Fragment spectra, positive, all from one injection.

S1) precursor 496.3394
{86.0958, 16} (C5H12N+)
{91.0540, 7} (C7H7+)
{93.0702, 14} (C7H9+)
{104.1065, 34} (C5H14NO+)
{109.1017, 7} (C8H13+)
{123.0446, 7} (C7H7O2+)
{123.1179, 10}
{124.0405, 8}
{125.0013, 13}
{149.0986, 11}
{165.0549, 8} (C9H9O3+)
{166.0923, 11}
{175.1264, 7}
{184.0738, 100} (C5H15NO4P+)
{185.0772, 13}
{251.1533, 8}
{258.1121, 10}
{307.2265, 7}
{313.2717, 10} (C19H37O3+ (C5H14NO4P lost))
{427.2801, 8} (C20H44O7P+ (C4H7N lost))
{447.2479, 8}
{496.3433, 12} (C24H51NO7P+ precursor)
Lipid: LPC 16:0 (C24H50NO7P, [M+H]+). RT = 6.5 min

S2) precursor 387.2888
{107.0878, 8}
{109.1006, 10} (C8H13+)
{119.0864, 10} (C9H11+)
{121.1011, 14} (C9H13+)
{123.0804, 13} (C8H11O+)
{135.1172, 10} (C10H15+)
{147.1152, 8}
{148.1184, 8}
{149.1345, 13}
{163.1110, 7} (C11H15O+)
{171.1189, 9}
{173.1320, 8} (C13H17+)
{175.0752, 12} (C11H11O2+)
{176.0800, 8}
{178.0650, 16}
{191.1431, 8} (C13H19O+ (C12H20O2 lost))
{193.0864, 100} (C11H13O3+ (C14H26 lost))
{194.0860, 13}
{205.1210, 7} (C13H17O2+ (C12H22O lost))
{245.1882, 8}
{337.2494, 12}
{355.2600, 12}
The ion is C25H39O3+. RT = 6.9 min.
Candidates for C25H38O3 [M+H]+, with the chance of each: 6-epi-ophiobolin C, CC(C)=CCCC(C)C1CCC2(C)CC3C(C(=O)CC3(C)O)C(C=O)=CCC12, p=0.14; CC1(C)CCCC2(C)C1CCC1(C)C2CC(O)C2(C)C(C=O)C(C=O)=CCC12, p=0.09; CC(C=O)=CCCC(C)C1CCC2(C)CC3C(C(=O)CC3(C)O)C(C)=CCC12, p=0.05; not listed, p=0.72

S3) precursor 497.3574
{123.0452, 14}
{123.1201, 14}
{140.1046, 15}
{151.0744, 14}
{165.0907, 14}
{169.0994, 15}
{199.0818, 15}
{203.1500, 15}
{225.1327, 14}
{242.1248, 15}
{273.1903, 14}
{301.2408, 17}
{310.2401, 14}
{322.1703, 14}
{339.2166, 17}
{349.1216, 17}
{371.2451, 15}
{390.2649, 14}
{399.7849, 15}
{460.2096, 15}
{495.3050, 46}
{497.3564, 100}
No confident match or formula. RT = 7.1 min

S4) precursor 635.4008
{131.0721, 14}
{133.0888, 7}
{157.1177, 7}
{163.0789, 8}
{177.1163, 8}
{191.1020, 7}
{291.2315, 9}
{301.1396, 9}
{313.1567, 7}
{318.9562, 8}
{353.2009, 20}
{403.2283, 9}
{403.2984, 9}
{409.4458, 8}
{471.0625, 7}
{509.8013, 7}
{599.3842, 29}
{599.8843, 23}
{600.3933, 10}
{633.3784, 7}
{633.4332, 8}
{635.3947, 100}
Unknown. RT = 7.1 min

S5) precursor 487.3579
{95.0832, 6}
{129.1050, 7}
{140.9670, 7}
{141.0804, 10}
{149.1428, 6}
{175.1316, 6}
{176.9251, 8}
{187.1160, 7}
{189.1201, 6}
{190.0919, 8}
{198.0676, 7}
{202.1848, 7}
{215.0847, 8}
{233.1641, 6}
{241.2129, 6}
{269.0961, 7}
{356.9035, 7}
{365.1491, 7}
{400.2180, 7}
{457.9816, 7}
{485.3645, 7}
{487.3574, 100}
Unknown. RT = 7.6 min

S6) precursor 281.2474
{79.0525, 25}
{81.0692, 24} (C6H9+)
{91.0525, 36}
{93.0704, 36} (C7H9+ (C11H24O2 lost))
{95.0850, 100} (C7H11+ (C11H22O2 lost))
{97.1024, 45}
{105.0695, 56} (C8H9+ (C10H24O2 lost))
{107.0854, 40} (C8H11+ (C10H22O2 lost))
{109.1007, 59} (C8H13+ (C10H20O2 lost))
{111.0807, 30} (C7H11O+ (C11H22O lost))
{111.1181, 35}
{119.0861, 79} (C9H11+ (C9H22O2 lost))
{121.1009, 31} (C9H13+ (C9H20O2 lost))
{123.1157, 39} (C9H15+ (C9H18O2 lost))
{133.1016, 47} (C10H13+ (C8H20O2 lost))
{135.1162, 21} (C10H15+ (C8H18O2 lost))
{147.1171, 47} (C11H15+ (C7H18O2 lost))
{148.1213, 21}
{149.0225, 89}
{149.1359, 21}
{161.1324, 23}
{175.1500, 30}
The ion is C18H33O2+. RT = 8.1 min

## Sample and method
Source: Mus musculus
Mass spectrometer: maXis
Study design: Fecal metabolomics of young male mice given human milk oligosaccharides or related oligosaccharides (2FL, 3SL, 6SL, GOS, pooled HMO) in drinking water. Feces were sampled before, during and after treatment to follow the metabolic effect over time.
Treatment stage: Post-treatment
Method: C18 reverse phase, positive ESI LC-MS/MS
Time: day after treatment: d13
Material: feces
Treatment: drinking water only (control)
